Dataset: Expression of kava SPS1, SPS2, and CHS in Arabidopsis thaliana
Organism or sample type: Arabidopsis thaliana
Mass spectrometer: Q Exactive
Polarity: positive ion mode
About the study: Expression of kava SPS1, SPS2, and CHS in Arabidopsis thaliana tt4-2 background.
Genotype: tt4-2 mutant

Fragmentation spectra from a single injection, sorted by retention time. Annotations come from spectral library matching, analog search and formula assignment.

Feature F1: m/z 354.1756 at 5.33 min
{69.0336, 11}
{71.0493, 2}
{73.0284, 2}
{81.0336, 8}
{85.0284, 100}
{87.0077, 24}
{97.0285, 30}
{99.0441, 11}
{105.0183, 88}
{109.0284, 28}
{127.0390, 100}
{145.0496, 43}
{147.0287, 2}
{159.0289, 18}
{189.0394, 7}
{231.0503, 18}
C14H28NO9+; most likely C14H24O9 as [M+NH4]+. No structure assigned. Class: Fatty Acyls. (p = 1.00).
Possible structures for C14H24O9 [M+NH4]+ (probability): CC(C)CCOC1OC(COC(=O)CC(=O)O)C(O)C(O)C1O (in silico): 7%; CCCCCOC1OC(COC(=O)CC(=O)O)C(O)C(O)C1O (in silico): 5%; something else: 88%
Assigned peaks: 189.0394 = C7H9O6+ (loss of C7H19NO3); 159.0289 = C6H7O5+ (loss of C8H21NO4); 145.0496 = C6H9O4+; 127.0390 = C6H7O3+; 109.0284 = C6H5O2+; 105.0183 = C3H5O4+; 99.0441 = C5H7O2+; 97.0285 = C5H5O2+; 87.0077 = C3H3O3+; 85.0284 = C4H5O2+; 81.0336 = C5H5O+; 69.0336 = C4H5O+

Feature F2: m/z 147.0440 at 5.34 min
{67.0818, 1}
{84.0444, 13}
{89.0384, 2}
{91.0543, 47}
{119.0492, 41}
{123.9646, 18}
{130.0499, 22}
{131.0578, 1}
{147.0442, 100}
Ion formula C9H7O2+; adduct and structure open. May be an in-source fragment. (p = 1.00).
Assigned peaks: 147.0442 = C9H7O2+ (precursor); 119.0492 = C8H7O+ (loss of CO); 91.0543 = C7H7+ (loss of C2O2)

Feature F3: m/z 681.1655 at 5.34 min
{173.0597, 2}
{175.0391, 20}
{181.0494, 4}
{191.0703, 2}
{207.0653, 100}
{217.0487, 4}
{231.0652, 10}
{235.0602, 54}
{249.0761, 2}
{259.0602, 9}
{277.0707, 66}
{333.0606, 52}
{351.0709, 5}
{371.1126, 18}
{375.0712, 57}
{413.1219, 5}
Ion formula probably C30H33O18+. (p = 0.72).
Assigned peaks: 375.0712 = C18H15O9+; 371.1126 = C20H19O7+; 351.0709 = C16H15O9+; 333.0606 = C16H13O8+; 277.0707 = C14H13O6+; 259.0602 = C14H11O5+; 235.0602 = C12H11O5+; 231.0652 = C13H11O4+; 207.0653 = C11H11O4+; 175.0391 = C10H7O3+

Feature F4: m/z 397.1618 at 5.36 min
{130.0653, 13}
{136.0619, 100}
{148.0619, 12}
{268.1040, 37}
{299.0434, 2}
C19H21N6O4+; most likely C19H20N6O4 as [M+H]+. No structure assigned. Class: Purine nucleosides. (p = 1.00).
Possible structures for C19H20N6O4 [M+H]+ (probability): OCC1OC(n2cnc3c(NCc4c[nH]c5ccccc45)ncnc32)C(O)C1O (in silico): 22%; something else: 78%
Assigned peaks: 268.1040 = C10H14N5O4+ (loss of C9H7N); 148.0619 = C6H6N5+; 136.0619 = C5H6N5+; 130.0653 = C9H8N+

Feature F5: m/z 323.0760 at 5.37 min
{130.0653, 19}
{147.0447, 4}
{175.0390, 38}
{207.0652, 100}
Ion formula C15H15O8+; adduct and structure open. (p = 0.94).
Possible structures for C15H16O9 [M+H-H2O]+ (probability): Sinapoyl malate, COc1cc(C=CC(=O)OC(CC(=O)O)C(=O)O)cc(OC)c1O: 20%; COc1cc(C=CC(=O)OC(=O)C(O)CC(=O)O)cc(OC)c1O: 4%; something else: 76%
Assigned peaks: 207.0652 = C11H11O4+ (loss of C4H4O4); 175.0390 = C10H7O3+ (loss of C5H8O5); 147.0447 = C9H7O2+ (loss of C6H8O6)

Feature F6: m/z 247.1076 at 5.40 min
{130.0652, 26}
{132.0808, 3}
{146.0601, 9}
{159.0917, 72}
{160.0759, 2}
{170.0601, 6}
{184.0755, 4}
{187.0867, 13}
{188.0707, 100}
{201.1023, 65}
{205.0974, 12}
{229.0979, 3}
Putatively N-Acetyltryptophan (C13H14N2O3, [M+H]+): CC(=O)NC(Cc1c[nH]c2ccccc12)C(=O)O No standard was run, so an isomer is possible.
Assigned peaks: 229.0979 = C13H13N2O2+ (loss of H2O); 205.0974 = C11H13N2O2+ (loss of C2H2O); 201.1023 = C12H13N2O+ (loss of CH2O2); 188.0707 = C11H10NO2+ (loss of C2H5NO); 187.0867 = C11H11N2O+ (loss of C2H4O2); 184.0755 = C12H10NO+ (loss of CH5NO2); 170.0601 = C11H8NO+ (loss of C2H7NO2); 160.0759 = C10H10NO+ (loss of C3H5NO2); 159.0917 = C10H11N2+ tryptophan immonium; 146.0601 = C9H8NO+ (loss of C4H7NO2); 132.0808 = C9H10N+ (loss of C4H5NO3); 130.0652 = C9H8N+ indolylmethyl (quinolinium)

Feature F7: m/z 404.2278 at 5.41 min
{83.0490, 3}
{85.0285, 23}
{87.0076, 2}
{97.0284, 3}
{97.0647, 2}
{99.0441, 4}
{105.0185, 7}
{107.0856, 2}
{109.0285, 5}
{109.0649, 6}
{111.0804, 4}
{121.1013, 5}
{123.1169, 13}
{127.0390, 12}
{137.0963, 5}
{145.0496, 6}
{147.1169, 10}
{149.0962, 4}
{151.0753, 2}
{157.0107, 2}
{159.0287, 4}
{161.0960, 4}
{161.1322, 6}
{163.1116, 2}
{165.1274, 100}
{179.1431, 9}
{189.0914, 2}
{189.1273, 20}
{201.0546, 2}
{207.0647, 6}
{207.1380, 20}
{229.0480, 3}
C19H34NO8+; most likely C19H30O8 as [M+NH4]+. No structure assigned. (p = 0.96).
Possible structures for C19H30O8 [M+NH4]+ (probability): CC(=O)CCC1=C(C)C(=O)C(OC2OC(CO)C(O)C(O)C2O)CC1(C)C: 7%; CC(=O)C=CC12OC1(C)CC(OC1OC(CO)C(O)C(O)C1O)CC2(C)C: 3%; something else: 90%
Assigned peaks: 207.1380 = C13H19O2+ (loss of C6H15NO6); 207.0647 = C11H11O4+ (loss of C8H23NO4); 189.1273 = C13H17O+; 179.1431 = C12H19O+; 165.1274 = C11H17O+; 161.1322 = C12H17+; 159.0287 = C6H7O5+; 147.1169 = C11H15+; 145.0496 = C6H9O4+; 137.0963 = C9H13O+; 127.0390 = C6H7O3+; 123.1169 = C9H15+; 121.1013 = C9H13+; 109.0649 = C7H9O+; 109.0285 = C6H5O2+; 105.0185 = C3H5O4+; 99.0441 = C5H7O2+; 85.0285 = C4H5O2+

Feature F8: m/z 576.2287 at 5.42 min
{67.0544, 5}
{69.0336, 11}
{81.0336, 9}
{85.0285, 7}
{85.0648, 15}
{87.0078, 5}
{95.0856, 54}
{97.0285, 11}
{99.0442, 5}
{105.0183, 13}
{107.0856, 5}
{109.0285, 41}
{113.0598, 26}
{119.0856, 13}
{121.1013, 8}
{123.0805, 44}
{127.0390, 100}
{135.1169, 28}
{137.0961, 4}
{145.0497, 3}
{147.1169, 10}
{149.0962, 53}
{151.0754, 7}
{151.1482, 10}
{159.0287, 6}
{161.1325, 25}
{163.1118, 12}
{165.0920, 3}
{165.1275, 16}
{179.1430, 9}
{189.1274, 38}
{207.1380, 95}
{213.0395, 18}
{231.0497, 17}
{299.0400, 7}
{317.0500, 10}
C25H38NO14+; most likely C25H34O14 as [M+NH4]+. No structure assigned. (p = 0.99).
Assigned peaks: 317.0500 = C12H13O10+; 299.0400 = C12H11O9+; 231.0497 = C9H11O7+; 213.0395 = C9H9O6+; 207.1380 = C13H19O2+; 189.1274 = C13H17O+; 179.1430 = C12H19O+; 165.1275 = C11H17O+; 163.1118 = C11H15O+; 161.1325 = C12H17+; 159.0287 = C6H7O5+; 151.1482 = C11H19+; 151.0754 = C9H11O2+; 149.0962 = C10H13O+; 147.1169 = C11H15+; 135.1169 = C10H15+; 127.0390 = C6H7O3+; 123.0805 = C8H11O+; 121.1013 = C9H13+; 119.0856 = C9H11+; 113.0598 = C6H9O2+; 109.0285 = C6H5O2+; 107.0856 = C8H11+; 105.0183 = C3H5O4+; 99.0442 = C5H7O2+; 97.0285 = C5H5O2+; 95.0856 = C7H11+; 87.0078 = C3H3O3+; 85.0648 = C5H9O+; 85.0285 = C4H5O2+; 81.0336 = C5H5O+; 69.0336 = C4H5O+; 67.0544 = C5H7+

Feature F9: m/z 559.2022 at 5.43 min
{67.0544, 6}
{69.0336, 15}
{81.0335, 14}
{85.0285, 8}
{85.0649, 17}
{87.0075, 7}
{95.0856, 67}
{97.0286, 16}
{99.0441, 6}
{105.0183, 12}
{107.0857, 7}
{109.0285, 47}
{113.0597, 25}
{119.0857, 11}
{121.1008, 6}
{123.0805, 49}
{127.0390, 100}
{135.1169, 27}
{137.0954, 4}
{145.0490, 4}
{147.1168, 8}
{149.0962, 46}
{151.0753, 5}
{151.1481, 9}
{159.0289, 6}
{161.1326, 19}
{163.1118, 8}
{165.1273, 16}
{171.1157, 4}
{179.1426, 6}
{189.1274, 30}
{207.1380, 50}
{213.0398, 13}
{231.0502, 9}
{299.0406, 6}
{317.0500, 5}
C25H35O14+; most likely C25H34O14 as [M+H]+. No structure assigned. (p = 0.76).
Assigned peaks: 317.0500 = C12H13O10+; 299.0406 = C12H11O9+; 231.0502 = C9H11O7+; 213.0398 = C9H9O6+; 207.1380 = C13H19O2+; 189.1274 = C13H17O+; 179.1426 = C12H19O+; 165.1273 = C11H17O+; 163.1118 = C11H15O+; 161.1326 = C12H17+; 159.0289 = C6H7O5+; 151.1481 = C11H19+; 151.0753 = C9H11O2+; 149.0962 = C10H13O+; 147.1168 = C11H15+; 135.1169 = C10H15+; 127.0390 = C6H7O3+; 123.0805 = C8H11O+; 121.1008 = C9H13+; 119.0857 = C9H11+; 113.0597 = C6H9O2+; 109.0285 = C6H5O2+; 107.0857 = C8H11+; 105.0183 = C3H5O4+; 99.0441 = C5H7O2+; 97.0286 = C5H5O2+; 95.0856 = C7H11+; 87.0075 = C3H3O3+; 85.0649 = C5H9O+; 85.0285 = C4H5O2+; 81.0335 = C5H5O+; 69.0336 = C4H5O+; 67.0544 = C5H7+

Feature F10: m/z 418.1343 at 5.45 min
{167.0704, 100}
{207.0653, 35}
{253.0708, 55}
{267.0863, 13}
C17H24NO11+; most likely C17H20O11 as [M+NH4]+. No structure assigned. (p = 0.85).
Assigned peaks: 267.0863 = C13H15O6+ (loss of C4H9NO5); 253.0708 = C12H13O6+ (loss of C5H11NO5); 207.0653 = C11H11O4+; 167.0704 = C9H11O3+

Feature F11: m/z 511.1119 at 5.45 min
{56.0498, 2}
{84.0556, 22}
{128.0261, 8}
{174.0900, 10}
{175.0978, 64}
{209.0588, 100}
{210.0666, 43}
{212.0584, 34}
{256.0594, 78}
Ion formula C18H21Cl2N10O4+; adduct and structure open. Class: Organonitrogen compounds. (p = 0.99).
Assigned peaks: 212.0584 = C9H11ClN3O+; 210.0666 = C12H8N3O+; 175.0978 = C9H11N4+; 128.0261 = C6H7ClN+; 84.0556 = C3H6N3+

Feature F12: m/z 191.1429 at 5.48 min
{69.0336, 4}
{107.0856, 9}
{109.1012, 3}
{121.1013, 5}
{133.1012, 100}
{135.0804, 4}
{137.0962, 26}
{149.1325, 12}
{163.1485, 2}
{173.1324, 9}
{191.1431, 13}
Ion formula C13H19O+; adduct and structure open. (p = 1.00).
Assigned peaks: 191.1431 = C13H19O+ (precursor); 173.1324 = C13H17+ (loss of H2O); 149.1325 = C11H17+ (loss of C2H2O); 137.0962 = C9H13O+ (loss of C4H6); 135.0804 = C9H11O+ (loss of C4H8); 133.1012 = C10H13+ (loss of C3H6O); 121.1013 = C9H13+ (loss of C4H6O); 107.0856 = C8H11+ (loss of C5H8O)

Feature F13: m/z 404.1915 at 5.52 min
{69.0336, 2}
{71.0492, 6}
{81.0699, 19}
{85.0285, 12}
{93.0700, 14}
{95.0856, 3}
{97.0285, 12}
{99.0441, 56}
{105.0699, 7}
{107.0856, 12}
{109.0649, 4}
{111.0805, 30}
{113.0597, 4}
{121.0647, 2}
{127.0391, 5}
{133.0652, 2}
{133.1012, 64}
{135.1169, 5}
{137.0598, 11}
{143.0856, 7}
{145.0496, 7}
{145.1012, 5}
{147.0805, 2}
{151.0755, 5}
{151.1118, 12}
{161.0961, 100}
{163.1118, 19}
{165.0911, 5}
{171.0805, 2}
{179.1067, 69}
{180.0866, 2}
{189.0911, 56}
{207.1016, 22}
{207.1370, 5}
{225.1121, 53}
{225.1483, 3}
C18H30NO9+; most likely C18H26O9 as [M+NH4]+. No structure assigned. (p = 1.00).
Assigned peaks: 225.1121 = C12H17O4+ (loss of C6H13NO5); 207.1016 = C12H15O3+ (loss of C6H15NO6); 189.0911 = C12H13O2+; 179.1067 = C11H15O2+; 165.0911 = C10H13O2+; 163.1118 = C11H15O+; 161.0961 = C11H13O+; 151.1118 = C10H15O+; 151.0755 = C9H11O2+; 145.1012 = C11H13+; 145.0496 = C6H9O4+; 143.0856 = C11H11+; 137.0598 = C8H9O2+; 135.1169 = C10H15+; 133.1012 = C10H13+; 127.0391 = C6H7O3+; 111.0805 = C7H11O+; 109.0649 = C7H9O+; 107.0856 = C8H11+; 105.0699 = C8H9+; 99.0441 = C5H7O2+; 97.0285 = C5H5O2+; 93.0700 = C7H9+; 85.0285 = C4H5O2+; 81.0699 = C6H9+; 71.0492 = C4H7O+

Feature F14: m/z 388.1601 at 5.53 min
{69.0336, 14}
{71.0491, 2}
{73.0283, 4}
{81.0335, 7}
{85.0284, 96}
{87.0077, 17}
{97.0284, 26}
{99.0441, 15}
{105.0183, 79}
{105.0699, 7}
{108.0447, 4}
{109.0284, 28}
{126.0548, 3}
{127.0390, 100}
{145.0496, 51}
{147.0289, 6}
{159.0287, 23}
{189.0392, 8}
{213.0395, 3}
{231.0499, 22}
C17H26NO9+; most likely C17H22O9 as [M+NH4]+. No structure assigned. Class: Organooxygen compounds. (p = 0.99).
Possible structures for C17H22O9 [M+NH4]+ (probability): O=C(O)CC(=O)OCC1OC(OCCc2ccccc2)C(O)C(O)C1O (in silico): 15%; something else: 85%
Assigned peaks: 231.0499 = C9H11O7+ (loss of C8H15NO2); 189.0392 = C7H9O6+ (loss of C10H17NO3); 159.0287 = C6H7O5+; 147.0289 = C5H7O5+; 145.0496 = C6H9O4+; 127.0390 = C6H7O3+; 109.0284 = C6H5O2+; 105.0699 = C8H9+; 105.0183 = C3H5O4+; 99.0441 = C5H7O2+; 97.0284 = C5H5O2+; 87.0077 = C3H3O3+; 85.0284 = C4H5O2+; 81.0335 = C5H5O+; 69.0336 = C4H5O+

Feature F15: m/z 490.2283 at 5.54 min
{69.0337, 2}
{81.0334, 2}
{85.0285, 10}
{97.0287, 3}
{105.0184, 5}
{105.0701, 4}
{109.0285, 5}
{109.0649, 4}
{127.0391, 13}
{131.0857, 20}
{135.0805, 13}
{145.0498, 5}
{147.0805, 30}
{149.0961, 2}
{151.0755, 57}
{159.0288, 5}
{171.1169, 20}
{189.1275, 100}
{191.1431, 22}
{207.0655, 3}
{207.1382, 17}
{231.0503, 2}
C22H36NO11+; most likely C22H32O11 as [M+NH4]+. No structure assigned. (p = 0.98).
Assigned peaks: 207.1382 = C13H19O2+; 191.1431 = C13H19O+; 189.1275 = C13H17O+; 171.1169 = C13H15+; 159.0288 = C6H7O5+; 151.0755 = C9H11O2+; 147.0805 = C10H11O+; 145.0498 = C6H9O4+; 135.0805 = C9H11O+; 131.0857 = C10H11+; 127.0391 = C6H7O3+; 109.0285 = C6H5O2+; 105.0701 = C8H9+; 105.0184 = C3H5O4+; 85.0285 = C4H5O2+

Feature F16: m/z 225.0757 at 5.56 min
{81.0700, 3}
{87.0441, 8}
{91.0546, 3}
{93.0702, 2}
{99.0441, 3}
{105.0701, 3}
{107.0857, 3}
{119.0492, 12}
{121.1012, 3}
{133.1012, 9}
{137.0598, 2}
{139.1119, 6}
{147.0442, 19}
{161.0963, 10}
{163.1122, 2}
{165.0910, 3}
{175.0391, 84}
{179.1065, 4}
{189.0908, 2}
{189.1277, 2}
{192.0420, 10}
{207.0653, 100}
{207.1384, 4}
[M+H]+ of C11H12O5. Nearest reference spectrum Sinapic acid, COc1cc(C=CC(=O)O)cc(OC)c1O; the fit is partial, so an isomer is as likely. Class: Phenylpropanoids and polyketides > Cinnamic acids and derivatives.
Assigned peaks: 207.0653 = C11H11O4+ (loss of H2O); 192.0420 = C10H8O4+•; 175.0391 = C10H7O3+ (loss of CH6O2); 147.0442 = C9H7O2+ (loss of C2H6O3); 119.0492 = C8H7O+ (loss of C3H6O4); 91.0546 = C7H7+ (loss of C4H6O5)

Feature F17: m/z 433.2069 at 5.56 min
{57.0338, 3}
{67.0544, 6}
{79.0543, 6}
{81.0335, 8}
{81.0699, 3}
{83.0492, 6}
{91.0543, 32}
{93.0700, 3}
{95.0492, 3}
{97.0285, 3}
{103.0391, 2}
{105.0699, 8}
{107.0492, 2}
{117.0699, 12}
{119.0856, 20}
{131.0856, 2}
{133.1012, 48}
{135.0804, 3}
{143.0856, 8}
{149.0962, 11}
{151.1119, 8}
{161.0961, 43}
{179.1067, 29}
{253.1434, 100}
C20H33O10+; most likely C20H32O10 as [M+H]+. No structure assigned. (p = 0.96).
Assigned peaks: 253.1434 = C14H21O4+ (loss of C6H12O6); 179.1067 = C11H15O2+; 161.0961 = C11H13O+; 151.1119 = C10H15O+; 149.0962 = C10H13O+; 143.0856 = C11H11+; 133.1012 = C10H13+; 119.0856 = C9H11+; 117.0699 = C9H9+; 105.0699 = C8H9+; 91.0543 = C7H7+; 83.0492 = C5H7O+; 81.0335 = C5H5O+; 79.0543 = C6H7+; 67.0544 = C5H7+

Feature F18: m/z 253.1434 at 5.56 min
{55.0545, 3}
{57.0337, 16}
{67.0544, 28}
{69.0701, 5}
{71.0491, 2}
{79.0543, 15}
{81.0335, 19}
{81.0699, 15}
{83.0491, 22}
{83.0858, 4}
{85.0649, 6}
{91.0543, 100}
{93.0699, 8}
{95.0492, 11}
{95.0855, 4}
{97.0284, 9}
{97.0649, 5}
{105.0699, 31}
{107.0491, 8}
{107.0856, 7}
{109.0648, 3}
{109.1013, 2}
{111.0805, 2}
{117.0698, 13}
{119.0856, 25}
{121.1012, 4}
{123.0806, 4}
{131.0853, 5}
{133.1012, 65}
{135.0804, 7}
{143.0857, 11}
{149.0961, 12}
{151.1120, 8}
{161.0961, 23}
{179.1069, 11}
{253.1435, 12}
Ion formula C14H21O4+; adduct and structure open. (p = 1.00).
Assigned peaks: 253.1435 = C14H21O4+ (precursor); 179.1069 = C11H15O2+ (loss of C3H6O2); 161.0961 = C11H13O+ (loss of C3H8O3); 151.1120 = C10H15O+ (loss of C4H6O3); 149.0961 = C10H13O+ (loss of C4H8O3); 143.0857 = C11H11+ (loss of C3H10O4); 135.0804 = C9H11O+ (loss of C5H10O3); 133.1012 = C10H13+ (loss of C4H8O4); 131.0853 = C10H11+ (loss of C4H10O4); 121.1012 = C9H13+ (loss of C5H8O4); 119.0856 = C9H11+ (loss of C5H10O4); 117.0698 = C9H9+ (loss of C5H12O4); 107.0856 = C8H11+ (loss of C6H10O4); 107.0491 = C7H7O+ (loss of C7H14O3); 105.0699 = C8H9+ (loss of C6H12O4); 97.0649 = C6H9O+ (loss of C8H12O3); 97.0284 = C5H5O2+ (loss of C9H16O2); 95.0492 = C6H7O+ (loss of C8H14O3); 93.0699 = C7H9+ (loss of C7H12O4); 91.0543 = C7H7+ (loss of C7H14O4); 85.0649 = C5H9O+ (loss of C9H12O3); 83.0491 = C5H7O+ (loss of C9H14O3); 81.0699 = C6H9+ (loss of C8H12O4); 81.0335 = C5H5O+ (loss of C9H16O3); 79.0543 = C6H7+ (loss of C8H14O4); 69.0701 = C5H9+ (loss of C9H12O4); 67.0544 = C5H7+ (loss of C9H14O4); 57.0337 = C3H5O+ (loss of C11H16O3)
